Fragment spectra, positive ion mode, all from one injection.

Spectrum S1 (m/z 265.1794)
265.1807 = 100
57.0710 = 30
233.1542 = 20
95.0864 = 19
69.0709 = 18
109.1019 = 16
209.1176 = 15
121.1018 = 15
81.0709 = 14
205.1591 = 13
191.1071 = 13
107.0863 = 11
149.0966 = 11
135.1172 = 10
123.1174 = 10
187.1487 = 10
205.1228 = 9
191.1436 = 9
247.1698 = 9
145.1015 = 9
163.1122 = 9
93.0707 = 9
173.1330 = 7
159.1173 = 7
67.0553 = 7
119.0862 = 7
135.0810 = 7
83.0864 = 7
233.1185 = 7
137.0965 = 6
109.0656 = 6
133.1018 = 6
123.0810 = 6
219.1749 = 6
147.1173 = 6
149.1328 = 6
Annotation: Composition C16H25O3+; not identified further. Eluted at 662 s.

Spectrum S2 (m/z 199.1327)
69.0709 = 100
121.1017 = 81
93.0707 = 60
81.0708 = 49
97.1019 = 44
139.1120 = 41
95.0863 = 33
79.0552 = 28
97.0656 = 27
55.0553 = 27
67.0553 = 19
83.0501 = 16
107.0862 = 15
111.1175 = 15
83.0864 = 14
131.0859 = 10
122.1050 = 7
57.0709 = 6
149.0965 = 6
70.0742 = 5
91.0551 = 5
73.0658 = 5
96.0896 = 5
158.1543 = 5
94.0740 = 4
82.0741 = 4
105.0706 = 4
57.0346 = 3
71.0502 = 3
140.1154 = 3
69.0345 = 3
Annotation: Main product ions: 93.0707 C7H9+, 69.0709 C5H9+. Composition C11H19O3+; not identified further. Eluted at 663 s.

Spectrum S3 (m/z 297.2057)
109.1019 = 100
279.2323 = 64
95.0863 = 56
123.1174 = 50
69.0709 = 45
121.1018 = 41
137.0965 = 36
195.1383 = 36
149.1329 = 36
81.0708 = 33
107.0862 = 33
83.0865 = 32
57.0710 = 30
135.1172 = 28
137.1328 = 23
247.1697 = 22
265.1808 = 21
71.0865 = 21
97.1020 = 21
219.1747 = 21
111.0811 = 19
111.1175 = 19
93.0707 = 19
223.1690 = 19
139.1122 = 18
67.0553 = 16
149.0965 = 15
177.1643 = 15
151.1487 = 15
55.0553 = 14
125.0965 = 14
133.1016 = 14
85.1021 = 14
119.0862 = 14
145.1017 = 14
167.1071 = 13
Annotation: Composition C17H29O4+; not identified further. Eluted at 664 s.

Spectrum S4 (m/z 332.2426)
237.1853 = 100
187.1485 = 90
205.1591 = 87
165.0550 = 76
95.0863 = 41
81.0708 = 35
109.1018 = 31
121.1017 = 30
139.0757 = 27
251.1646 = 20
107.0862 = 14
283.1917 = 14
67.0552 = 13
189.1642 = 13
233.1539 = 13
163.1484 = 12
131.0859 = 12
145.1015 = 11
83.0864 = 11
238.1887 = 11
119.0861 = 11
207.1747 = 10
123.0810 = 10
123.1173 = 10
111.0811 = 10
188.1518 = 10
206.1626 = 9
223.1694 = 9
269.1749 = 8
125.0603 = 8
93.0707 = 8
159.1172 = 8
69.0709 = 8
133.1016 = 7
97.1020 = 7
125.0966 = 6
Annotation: Likely formula C17H30O5 ([M+NH4]+, ion C17H34NO5+). Eluted at 665 s.

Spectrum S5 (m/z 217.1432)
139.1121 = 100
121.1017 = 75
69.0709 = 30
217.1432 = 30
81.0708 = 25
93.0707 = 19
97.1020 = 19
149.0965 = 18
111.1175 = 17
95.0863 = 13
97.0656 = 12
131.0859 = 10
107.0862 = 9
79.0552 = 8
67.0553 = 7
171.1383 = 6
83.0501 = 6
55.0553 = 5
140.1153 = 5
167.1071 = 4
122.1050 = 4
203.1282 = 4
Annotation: Putatively 10-Methoxy-10-oxodecanoic acid (C11H20O4, [M+H]+): COC(=O)CCCCCCCCC(=O)O. Eluted at 666 s.

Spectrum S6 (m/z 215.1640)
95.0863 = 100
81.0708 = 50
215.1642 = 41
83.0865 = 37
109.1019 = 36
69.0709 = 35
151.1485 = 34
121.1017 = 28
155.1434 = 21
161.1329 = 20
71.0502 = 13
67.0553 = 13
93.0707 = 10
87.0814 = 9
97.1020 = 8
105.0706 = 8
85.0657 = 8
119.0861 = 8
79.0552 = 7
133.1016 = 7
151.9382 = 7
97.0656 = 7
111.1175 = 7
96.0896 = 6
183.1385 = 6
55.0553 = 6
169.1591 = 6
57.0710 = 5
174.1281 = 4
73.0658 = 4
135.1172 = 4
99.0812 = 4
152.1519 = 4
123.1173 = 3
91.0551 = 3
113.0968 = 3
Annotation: Main product ions: 109.1019 C8H13+, 95.0863 C7H11+, 83.0865 C6H11+, 81.0708 C6H9+. Level 3: related to the [M+H-H2O]+ ion of Dodecanedioic acid, O=C(O)CCCCCCCCCCC(=O)O, with +H2 (+2.0157 Da). 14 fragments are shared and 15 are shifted. Ion formula C12H23O3+. Most simply two more hydrogens (a reduced form), position undetermined. The scaffold is a hypothesis. Eluted at 666 s.

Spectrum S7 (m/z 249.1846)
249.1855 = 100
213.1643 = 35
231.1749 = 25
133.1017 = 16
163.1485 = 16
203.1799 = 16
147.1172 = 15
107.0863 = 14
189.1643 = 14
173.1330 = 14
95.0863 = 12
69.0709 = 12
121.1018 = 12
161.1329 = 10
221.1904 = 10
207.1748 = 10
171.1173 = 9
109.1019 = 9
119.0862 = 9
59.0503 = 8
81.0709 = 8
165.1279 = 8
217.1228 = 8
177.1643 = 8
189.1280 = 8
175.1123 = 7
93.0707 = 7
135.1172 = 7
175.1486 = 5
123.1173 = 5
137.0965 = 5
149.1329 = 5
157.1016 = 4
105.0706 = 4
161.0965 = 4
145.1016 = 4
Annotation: Main product ions: 231.1749 C16H23O+, 213.1643 C16H21+, 203.1799 C15H23+, 163.1485 C12H19+, 147.1172 C11H15+, 107.0863 C8H11+. Composition C16H25O2+; not identified further. Eluted at 669 s.

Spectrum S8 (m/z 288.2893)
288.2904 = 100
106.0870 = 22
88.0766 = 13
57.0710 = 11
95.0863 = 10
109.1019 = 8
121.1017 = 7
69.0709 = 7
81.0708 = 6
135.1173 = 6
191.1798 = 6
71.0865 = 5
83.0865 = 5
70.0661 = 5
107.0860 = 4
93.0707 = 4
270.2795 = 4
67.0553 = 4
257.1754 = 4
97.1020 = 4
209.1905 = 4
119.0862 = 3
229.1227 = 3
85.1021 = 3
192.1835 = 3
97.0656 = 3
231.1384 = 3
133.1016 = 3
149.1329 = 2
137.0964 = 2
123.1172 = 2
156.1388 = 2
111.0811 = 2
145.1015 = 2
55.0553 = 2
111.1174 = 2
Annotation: Composition C17H38NO2+; not identified further. Eluted at 669 s.

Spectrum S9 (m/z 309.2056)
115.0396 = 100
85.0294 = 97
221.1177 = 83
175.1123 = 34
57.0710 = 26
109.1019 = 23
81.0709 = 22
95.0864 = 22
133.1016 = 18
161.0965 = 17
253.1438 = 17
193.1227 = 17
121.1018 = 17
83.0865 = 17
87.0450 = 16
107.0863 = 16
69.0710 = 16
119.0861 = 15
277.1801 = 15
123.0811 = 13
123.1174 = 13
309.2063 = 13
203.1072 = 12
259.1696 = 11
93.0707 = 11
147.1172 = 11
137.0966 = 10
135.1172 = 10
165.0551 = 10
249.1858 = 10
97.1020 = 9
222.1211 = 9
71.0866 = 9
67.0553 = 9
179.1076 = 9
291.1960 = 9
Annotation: Composition C18H29O4+; not identified further. Eluted at 670 s.

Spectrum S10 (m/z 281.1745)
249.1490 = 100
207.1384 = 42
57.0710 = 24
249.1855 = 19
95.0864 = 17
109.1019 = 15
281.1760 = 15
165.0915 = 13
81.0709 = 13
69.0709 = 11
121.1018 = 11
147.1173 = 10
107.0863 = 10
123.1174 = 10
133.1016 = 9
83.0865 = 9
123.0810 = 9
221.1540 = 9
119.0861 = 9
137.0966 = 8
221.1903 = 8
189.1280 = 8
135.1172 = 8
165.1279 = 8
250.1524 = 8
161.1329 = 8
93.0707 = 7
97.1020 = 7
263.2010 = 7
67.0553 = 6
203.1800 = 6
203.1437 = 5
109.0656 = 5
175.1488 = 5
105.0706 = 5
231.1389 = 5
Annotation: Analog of Methyl jasmonate (CCC=CCC1C(=O)CCC1CC(=O)OC); mass difference +56.0262, +C3H4O. 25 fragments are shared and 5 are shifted. Formula C16H24O4, [M+H]+. Treat the relationship as a lead only. Eluted at 673 s.

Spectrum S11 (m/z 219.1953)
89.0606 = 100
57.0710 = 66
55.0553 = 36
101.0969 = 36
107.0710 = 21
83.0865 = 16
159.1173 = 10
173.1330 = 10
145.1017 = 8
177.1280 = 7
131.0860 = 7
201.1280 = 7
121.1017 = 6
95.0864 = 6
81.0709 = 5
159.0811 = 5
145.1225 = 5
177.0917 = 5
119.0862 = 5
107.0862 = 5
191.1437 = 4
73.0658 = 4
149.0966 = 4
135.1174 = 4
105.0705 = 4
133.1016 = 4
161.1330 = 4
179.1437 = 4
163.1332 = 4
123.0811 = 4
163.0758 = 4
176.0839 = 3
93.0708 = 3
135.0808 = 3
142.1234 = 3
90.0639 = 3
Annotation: Likely formula C12H26O3 ([M+H]+, ion C12H27O3+). Eluted at 675 s.
Chance of each structure for C12H26O3 [M+H]+: 48% 1-[2-(2-butoxyethoxy)ethoxy]butane, CCCCOCCOCCOCCCC; 52% not listed

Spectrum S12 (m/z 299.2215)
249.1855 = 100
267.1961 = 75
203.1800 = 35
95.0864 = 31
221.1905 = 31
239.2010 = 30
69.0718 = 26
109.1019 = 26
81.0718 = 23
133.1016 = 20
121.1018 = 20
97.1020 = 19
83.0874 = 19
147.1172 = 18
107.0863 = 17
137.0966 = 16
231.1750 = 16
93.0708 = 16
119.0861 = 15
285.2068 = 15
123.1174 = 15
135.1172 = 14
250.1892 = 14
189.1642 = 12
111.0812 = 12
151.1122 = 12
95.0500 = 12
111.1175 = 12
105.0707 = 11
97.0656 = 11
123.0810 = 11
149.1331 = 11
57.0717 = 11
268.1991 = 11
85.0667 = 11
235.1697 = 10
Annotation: Likely formula C17H30O4 ([M+H]+, ion C17H31O4+). Eluted at 675 s.

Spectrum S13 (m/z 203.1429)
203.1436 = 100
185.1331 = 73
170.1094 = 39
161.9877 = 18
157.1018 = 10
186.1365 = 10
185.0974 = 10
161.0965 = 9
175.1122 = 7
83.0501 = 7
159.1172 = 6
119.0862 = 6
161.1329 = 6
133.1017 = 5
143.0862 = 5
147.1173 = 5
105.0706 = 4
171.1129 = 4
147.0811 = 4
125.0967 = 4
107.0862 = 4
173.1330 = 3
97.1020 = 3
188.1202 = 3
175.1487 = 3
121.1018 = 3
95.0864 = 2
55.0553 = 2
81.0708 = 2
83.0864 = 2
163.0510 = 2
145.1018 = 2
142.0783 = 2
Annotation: Fragment formulas: 185.1331 C14H17+, 175.1122 C12H15O+, 161.0965 C11H13O+, 159.1172 C12H15+, 157.1018 C12H13+, 83.0501 C5H7O+. Composition C14H19O+; not identified further. Eluted at 675 s.

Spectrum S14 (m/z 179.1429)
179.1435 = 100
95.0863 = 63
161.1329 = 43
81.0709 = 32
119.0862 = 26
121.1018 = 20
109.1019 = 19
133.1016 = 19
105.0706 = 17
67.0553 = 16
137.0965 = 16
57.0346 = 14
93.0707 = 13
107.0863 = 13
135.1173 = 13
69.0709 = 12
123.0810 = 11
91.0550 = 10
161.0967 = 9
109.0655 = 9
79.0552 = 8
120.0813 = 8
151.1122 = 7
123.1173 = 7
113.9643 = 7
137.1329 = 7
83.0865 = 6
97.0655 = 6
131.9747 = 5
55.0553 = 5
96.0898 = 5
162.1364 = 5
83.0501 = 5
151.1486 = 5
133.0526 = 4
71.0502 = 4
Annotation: Formula only (level 4): ion C12H19O+; adduct uncertain. Eluted at 676 s.

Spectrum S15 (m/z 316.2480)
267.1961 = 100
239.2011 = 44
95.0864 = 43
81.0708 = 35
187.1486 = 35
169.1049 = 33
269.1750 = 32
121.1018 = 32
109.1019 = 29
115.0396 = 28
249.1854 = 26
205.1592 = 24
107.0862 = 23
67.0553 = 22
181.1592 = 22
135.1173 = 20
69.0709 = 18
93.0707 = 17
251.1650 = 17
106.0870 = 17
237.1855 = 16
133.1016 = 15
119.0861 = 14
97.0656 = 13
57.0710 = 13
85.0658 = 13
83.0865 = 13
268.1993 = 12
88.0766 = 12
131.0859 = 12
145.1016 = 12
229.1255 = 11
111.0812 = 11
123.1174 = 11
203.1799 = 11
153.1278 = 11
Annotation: Likely formula C17H30O4 ([M+NH4]+, ion C17H34NO4+). Eluted at 676 s.

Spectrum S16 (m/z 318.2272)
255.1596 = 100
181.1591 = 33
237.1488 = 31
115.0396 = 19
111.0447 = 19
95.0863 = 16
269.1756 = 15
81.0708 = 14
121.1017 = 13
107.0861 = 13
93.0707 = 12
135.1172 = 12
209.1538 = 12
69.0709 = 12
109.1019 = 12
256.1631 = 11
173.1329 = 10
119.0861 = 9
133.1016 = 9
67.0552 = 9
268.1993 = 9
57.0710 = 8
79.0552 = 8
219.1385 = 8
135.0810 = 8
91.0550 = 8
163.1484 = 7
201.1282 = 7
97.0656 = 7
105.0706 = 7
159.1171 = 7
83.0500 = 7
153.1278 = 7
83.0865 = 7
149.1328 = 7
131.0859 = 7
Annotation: Fragments: 255.1596 C14H23O4+, 237.1488 C14H21O3+, 181.1591 C12H21O+, 115.0396 C5H7O3+. Likely formula C16H28O5 ([M+NH4]+, ion C16H32NO5+). Eluted at 676 s.

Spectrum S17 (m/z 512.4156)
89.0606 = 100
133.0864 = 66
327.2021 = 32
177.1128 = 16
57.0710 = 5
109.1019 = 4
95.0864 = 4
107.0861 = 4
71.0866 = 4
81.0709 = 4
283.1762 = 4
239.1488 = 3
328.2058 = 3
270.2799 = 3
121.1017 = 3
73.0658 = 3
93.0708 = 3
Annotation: Likely formula C26H54O8 ([M+NH4]+, ion C26H58NO8+). Eluted at 677 s.
Chance of each structure for C26H54O8 [M+NH4]+: 30% Dodecylheptaglycol, CCCCCCCCCCCCOCCOCCOCCOCCOCCOCCOCCO; 70% not listed

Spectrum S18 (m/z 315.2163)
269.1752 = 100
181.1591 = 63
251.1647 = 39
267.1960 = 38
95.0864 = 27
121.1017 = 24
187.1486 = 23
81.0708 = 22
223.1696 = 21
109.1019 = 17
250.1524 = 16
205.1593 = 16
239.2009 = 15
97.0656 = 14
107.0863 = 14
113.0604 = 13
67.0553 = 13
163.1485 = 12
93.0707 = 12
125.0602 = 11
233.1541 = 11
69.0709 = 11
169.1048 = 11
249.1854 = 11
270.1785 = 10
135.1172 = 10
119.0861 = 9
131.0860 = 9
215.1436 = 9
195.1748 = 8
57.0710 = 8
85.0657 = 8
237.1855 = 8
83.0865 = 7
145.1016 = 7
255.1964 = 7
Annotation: Likely formula C17H30O5 ([M+H]+, ion C17H31O5+). Eluted at 678 s.

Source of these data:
Source given for the study: environmental samples
Preparation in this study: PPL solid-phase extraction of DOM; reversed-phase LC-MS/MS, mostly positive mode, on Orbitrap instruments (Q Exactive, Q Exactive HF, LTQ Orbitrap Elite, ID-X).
This injection: material: marine dissolved organic matter, PPL extract; method: laboratory 12; extract: PPL solid-phase extraction
Data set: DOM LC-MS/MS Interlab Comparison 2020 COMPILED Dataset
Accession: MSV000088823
